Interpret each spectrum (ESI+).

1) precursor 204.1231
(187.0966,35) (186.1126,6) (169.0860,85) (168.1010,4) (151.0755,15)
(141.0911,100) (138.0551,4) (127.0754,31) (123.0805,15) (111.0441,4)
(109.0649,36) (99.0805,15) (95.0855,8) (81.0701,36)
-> Ion C9H18NO4+, likely [M+NH4]+ of C9H14O4; structure open. Elutes at 115 s.
Assigned peaks: m/z 81.0701 C6H9+ (loss of C3H9NO4); m/z 95.0855 C7H11+ (loss of C2H7NO4); m/z 99.0805 C6H11O+ (loss of C3H7NO3); m/z 109.0649 C7H9O+ (loss of C2H9NO3); m/z 111.0441 C6H7O2+ (loss of C3H11NO2); m/z 127.0754 C7H11O2+ (loss of C2H7NO2); m/z 141.0911 C8H13O2+ (loss of CH5NO2); m/z 151.0755 C9H11O2+ (loss of 2 H2O + NH3); m/z 168.1010 C9H14NO2+ (loss of 2 H2O); m/z 169.0860 C9H13O3+ (loss of H2O + NH3); m/z 186.1126 C9H16NO3+ (loss of H2O); m/z 187.0966 C9H15O4+ (loss of NH3)

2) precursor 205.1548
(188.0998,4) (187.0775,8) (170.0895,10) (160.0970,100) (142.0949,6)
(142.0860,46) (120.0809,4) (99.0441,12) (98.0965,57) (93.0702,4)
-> The ion is C9H21N2O3+. Elutes at 117 s.
Assigned peaks: m/z 93.0702 C7H9+ (loss of C2H12N2O3); m/z 98.0965 C6H12N+ (loss of C3H9NO3); m/z 99.0441 C5H7O2+ (loss of C4H14N2O); m/z 120.0809 C8H10N+ (loss of CH11NO3); m/z 142.0860 C7H12NO2+ (loss of C2H9NO); m/z 160.0970 C7H14NO3+ (loss of C2H7N)

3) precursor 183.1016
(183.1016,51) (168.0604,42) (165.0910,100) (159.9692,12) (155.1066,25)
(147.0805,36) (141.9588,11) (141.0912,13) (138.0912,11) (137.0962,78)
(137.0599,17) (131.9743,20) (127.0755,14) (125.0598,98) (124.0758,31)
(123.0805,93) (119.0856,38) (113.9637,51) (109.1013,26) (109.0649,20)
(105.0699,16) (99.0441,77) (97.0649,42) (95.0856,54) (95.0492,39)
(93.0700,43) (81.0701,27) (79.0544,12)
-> The ion is C10H15O3+. Elutes at 117 s.
Assigned peaks: m/z 79.0544 C6H7+ (loss of C4H8O3); m/z 81.0701 C6H9+ (loss of C4H6O3); m/z 93.0700 C7H9+ (loss of C3H6O3); m/z 95.0492 C6H7O+ (loss of C4H8O2); m/z 95.0856 C7H11+ (loss of C3H4O3); m/z 97.0649 C6H9O+ (loss of C4H6O2); m/z 99.0441 C5H7O2+ (loss of C5H8O); m/z 105.0699 C8H9+ (loss of C2H6O3); m/z 109.0649 C7H9O+ (loss of C3H6O2); m/z 109.1013 C8H13+ (loss of C2H2O3); m/z 119.0856 C9H11+ (loss of CH2O2 + H2O); m/z 125.0598 C7H9O2+ (loss of C3H6O); m/z 127.0755 C7H11O2+ (loss of C3H4O); m/z 137.0599 C8H9O2+ (loss of C2H6O); m/z 137.0962 C9H13O+ (loss of CH2O2); m/z 141.0912 C8H13O2+ (loss of C2H2O); m/z 147.0805 C10H11O+ (loss of 2 H2O); m/z 155.1066 C9H15O2+ (loss of CO); m/z 165.0910 C10H13O2+ (loss of H2O); m/z 183.1016 C10H15O3+ precursor

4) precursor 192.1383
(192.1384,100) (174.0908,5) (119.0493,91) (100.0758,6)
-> The ion is C12H18NO+. Likely class: Benzene and substituted derivatives. Elutes at 117 s.
Assigned peaks: m/z 100.0758 C5H10NO+ (loss of C7H8); m/z 119.0493 C8H7O+ (loss of C4H11N); m/z 192.1384 C12H18NO+ precursor

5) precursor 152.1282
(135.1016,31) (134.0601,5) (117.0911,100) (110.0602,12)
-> Ion C6H18NO3+, likely [M+NH4]+ of C6H14O3; structure open. Elutes at 118 s.
Assigned peaks: m/z 117.0911 C6H13O2+ (loss of H2O + NH3); m/z 135.1016 C6H15O3+ (loss of NH3)
Structure candidates for C6H14O3 [M+NH4]+, most likely first: Trimethylolpropane, CCC(CO)(CO)CO, p=0.25; 1,1'-oxydi-2-propanol, CC(O)COCC(C)O, p=0.13; 3-(3-hydroxypropoxy)propan-1-ol, OCCCOCCCO, p=0.03; something else, p=0.59

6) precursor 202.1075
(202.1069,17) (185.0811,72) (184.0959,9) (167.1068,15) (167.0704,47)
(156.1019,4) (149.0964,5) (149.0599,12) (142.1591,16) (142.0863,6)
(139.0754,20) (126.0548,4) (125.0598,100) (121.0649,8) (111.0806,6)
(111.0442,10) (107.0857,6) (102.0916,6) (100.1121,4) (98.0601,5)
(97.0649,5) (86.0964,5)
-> The ion is C9H16NO4+. Elutes at 119 s.
Assigned peaks: m/z 97.0649 C6H9O+ (loss of C3H7NO3); m/z 107.0857 C8H11+ (loss of CH5NO4); m/z 111.0442 C6H7O2+ (loss of C3H9NO2); m/z 111.0806 C7H11O+ (loss of C2H5NO3); m/z 121.0649 C8H9O+ (loss of CH7NO3); m/z 125.0598 C7H9O2+ (loss of C2H7NO2); m/z 139.0754 C8H11O2+ (loss of CH5NO2); m/z 149.0599 C9H9O2+ (loss of 2 H2O + NH3); m/z 156.1019 C8H14NO2+ (loss of CH2O2); m/z 167.0704 C9H11O3+ (loss of H2O + NH3); m/z 185.0811 C9H13O4+ (loss of NH3); m/z 202.1069 C9H16NO4+ precursor

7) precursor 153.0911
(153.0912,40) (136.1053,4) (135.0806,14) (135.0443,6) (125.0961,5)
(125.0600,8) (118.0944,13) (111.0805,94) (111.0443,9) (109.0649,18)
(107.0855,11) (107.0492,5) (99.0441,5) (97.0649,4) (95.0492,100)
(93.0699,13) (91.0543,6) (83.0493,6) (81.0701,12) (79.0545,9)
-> The ion is C9H13O2+. Elutes at 119 s.
Assigned peaks: m/z 79.0545 C6H7+ (loss of C3H6O2); m/z 81.0701 C6H9+ (loss of C3H4O2); m/z 83.0493 C5H7O+ (loss of C4H6O); m/z 91.0543 C7H7+ (loss of C2H6O2); m/z 93.0699 C7H9+ (loss of C2H4O2); m/z 95.0492 C6H7O+ (loss of C3H6O); m/z 97.0649 C6H9O+ (loss of C3H4O); m/z 99.0441 C5H7O2+ (loss of C4H6); m/z 107.0492 C7H7O+ (loss of C2H6O); m/z 107.0855 C8H11+ (loss of CH2O2); m/z 109.0649 C7H9O+ (loss of C2H4O); m/z 111.0443 C6H7O2+ (loss of C3H6); m/z 111.0805 C7H11O+ (loss of C2H2O); m/z 125.0600 C7H9O2+ (loss of C2H4); m/z 125.0961 C8H13O+ (loss of CO); m/z 135.0806 C9H11O+ (loss of H2O); m/z 153.0912 C9H13O2+ precursor

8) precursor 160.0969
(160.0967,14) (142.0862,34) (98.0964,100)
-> Ion C7H14NO3+, likely [M+H]+ of C7H13NO3; structure open. Elutes at 120 s.
Assigned peaks: m/z 98.0964 C6H12N+ (loss of CH2O3); m/z 142.0862 C7H12NO2+ (loss of H2O); m/z 160.0967 C7H14NO3+ precursor

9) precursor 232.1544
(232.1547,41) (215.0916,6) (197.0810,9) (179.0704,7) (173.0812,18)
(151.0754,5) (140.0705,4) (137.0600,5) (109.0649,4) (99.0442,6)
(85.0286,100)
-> Level 3: CAR 4:0 | C11H21NO4 | [M+H]+. The spectrum gives chain length, not branching or attachment site. Elutes at 121 s.
Assigned peaks: m/z 85.0286 C4H5O2+ (loss of C7H17NO2); m/z 99.0442 C5H7O2+ (loss of C6H15NO2); m/z 109.0649 C7H9O+ (loss of C4H13NO3); m/z 137.0600 C8H9O2+ (loss of C3H13NO2); m/z 151.0754 C9H11O2+ (loss of C2H11NO2); m/z 173.0812 C8H13O4+ (loss of C3H9N); m/z 232.1547 C11H22NO4+ precursor

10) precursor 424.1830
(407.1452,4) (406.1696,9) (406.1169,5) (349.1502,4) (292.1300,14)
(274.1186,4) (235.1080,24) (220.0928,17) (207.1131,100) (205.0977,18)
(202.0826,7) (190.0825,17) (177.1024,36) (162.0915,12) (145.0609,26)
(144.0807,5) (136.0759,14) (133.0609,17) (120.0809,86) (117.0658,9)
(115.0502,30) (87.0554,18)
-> Ion C18H26N5O7+, likely [M+H]+ of C18H25N5O7; structure open. Likely class: Polypeptides. Elutes at 122 s.
Assigned peaks: m/z 87.0554 C3H7N2O+; m/z 115.0502 C4H7N2O2+; m/z 117.0658 C4H9N2O2+; m/z 120.0809 C8H10N+; m/z 133.0609 C4H9N2O3+; m/z 136.0759 C8H10NO+; m/z 144.0807 C10H10N+; m/z 145.0609 C5H9N2O3+; m/z 162.0915 C10H12NO+; m/z 177.1024 C10H13N2O+; m/z 190.0825 C6H12N3O4+; m/z 202.0826 C7H12N3O4+; m/z 205.0977 C11H13N2O2+; m/z 207.1131 C11H15N2O2+; m/z 220.0928 C7H14N3O5+; m/z 235.1080 C12H15N2O3+ (loss of C6H11N3O4); m/z 274.1186 C14H16N3O3+ (loss of C4H10N2O4); m/z 292.1300 C14H18N3O4+ (loss of C4H8N2O3); m/z 349.1502 C16H21N4O5+ (loss of C2H5NO2)
Structure candidates for C18H25N5O7 [M+H]+, most likely first: NC(CO)C(=O)NC(Cc1ccccc1)C(=O)NCC(=O)NCC(=O)NCC(=O)O (in silico), p=0.17; something else, p=0.83

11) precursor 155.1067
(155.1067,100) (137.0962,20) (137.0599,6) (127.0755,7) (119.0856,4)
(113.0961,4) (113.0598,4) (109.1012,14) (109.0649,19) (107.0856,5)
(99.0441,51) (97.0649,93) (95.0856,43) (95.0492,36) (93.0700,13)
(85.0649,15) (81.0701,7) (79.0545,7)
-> The ion is C9H15O2+. Elutes at 123 s.
Assigned peaks: m/z 79.0545 C6H7+ (loss of C3H8O2); m/z 81.0701 C6H9+ (loss of C3H6O2); m/z 85.0649 C5H9O+ (loss of C4H6O); m/z 93.0700 C7H9+ (loss of C2H6O2); m/z 95.0492 C6H7O+ (loss of C3H8O); m/z 95.0856 C7H11+ (loss of C2H4O2); m/z 97.0649 C6H9O+ (loss of C3H6O); m/z 99.0441 C5H7O2+ (loss of C4H8); m/z 107.0856 C8H11+ (loss of CH4O2); m/z 109.0649 C7H9O+ (loss of C2H6O); m/z 109.1012 C8H13+ (loss of CH2O2); m/z 113.0598 C6H9O2+ (loss of C3H6); m/z 113.0961 C7H13O+ (loss of C2H2O); m/z 119.0856 C9H11+ (loss of 2 H2O); m/z 127.0755 C7H11O2+ (loss of C2H4); m/z 137.0962 C9H13O+ (loss of H2O); m/z 155.1067 C9H15O2+ precursor

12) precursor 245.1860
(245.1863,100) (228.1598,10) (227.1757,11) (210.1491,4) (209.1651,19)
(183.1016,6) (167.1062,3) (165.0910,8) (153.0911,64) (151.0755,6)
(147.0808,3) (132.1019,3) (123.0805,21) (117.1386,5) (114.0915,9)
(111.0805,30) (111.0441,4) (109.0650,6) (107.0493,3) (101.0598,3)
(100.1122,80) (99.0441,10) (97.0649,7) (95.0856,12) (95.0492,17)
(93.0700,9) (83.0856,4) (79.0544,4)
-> Ion C12H25N2O3+, likely [M+H]+ of C12H24N2O3; structure open. Elutes at 123 s.
Assigned peaks: m/z 79.0544 C6H7+ (loss of C6H18N2O3); m/z 83.0856 C6H11+ (loss of C6H14N2O3); m/z 93.0700 C7H9+ (loss of C5H16N2O3); m/z 95.0492 C6H7O+ (loss of C6H18N2O2); m/z 95.0856 C7H11+ (loss of C5H14N2O3); m/z 97.0649 C6H9O+ (loss of C6H16N2O2); m/z 99.0441 C5H7O2+ (loss of C7H18N2O); m/z 100.1122 C6H14N+ (loss of C6H11NO3); m/z 101.0598 C5H9O2+ (loss of C7H16N2O); m/z 107.0493 C7H7O+ (loss of C5H18N2O2); m/z 109.0650 C7H9O+ (loss of C5H16N2O2); m/z 111.0441 C6H7O2+ (loss of C6H18N2O); m/z 111.0805 C7H11O+ (loss of C5H14N2O2); m/z 114.0915 C6H12NO+ (loss of C6H13NO2); m/z 117.1386 C6H17N2+ (loss of C6H8O3); m/z 132.1019 C6H14NO2+ (loss of C6H11NO); m/z 153.0911 C9H13O2+ (loss of C3H12N2O); m/z 167.1062 C10H15O2+ (loss of C2H10N2O); m/z 209.1651 C12H21N2O+ (loss of 2 H2O); m/z 210.1491 C12H20NO2+ (loss of H2O + NH3); m/z 227.1757 C12H23N2O2+ (loss of H2O); m/z 228.1598 C12H22NO3+ (loss of NH3); m/z 245.1863 C12H25N2O3+ precursor

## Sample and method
Source given for the study: environmental samples
MS platform: Q Exactive
Study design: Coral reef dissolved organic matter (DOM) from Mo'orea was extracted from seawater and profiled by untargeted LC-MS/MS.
Material: seawater DOM (PPL extract)
Setting: coral reef, Mo'orea
Method: Q Exactive LC-MS/MS, PPL extract
Project: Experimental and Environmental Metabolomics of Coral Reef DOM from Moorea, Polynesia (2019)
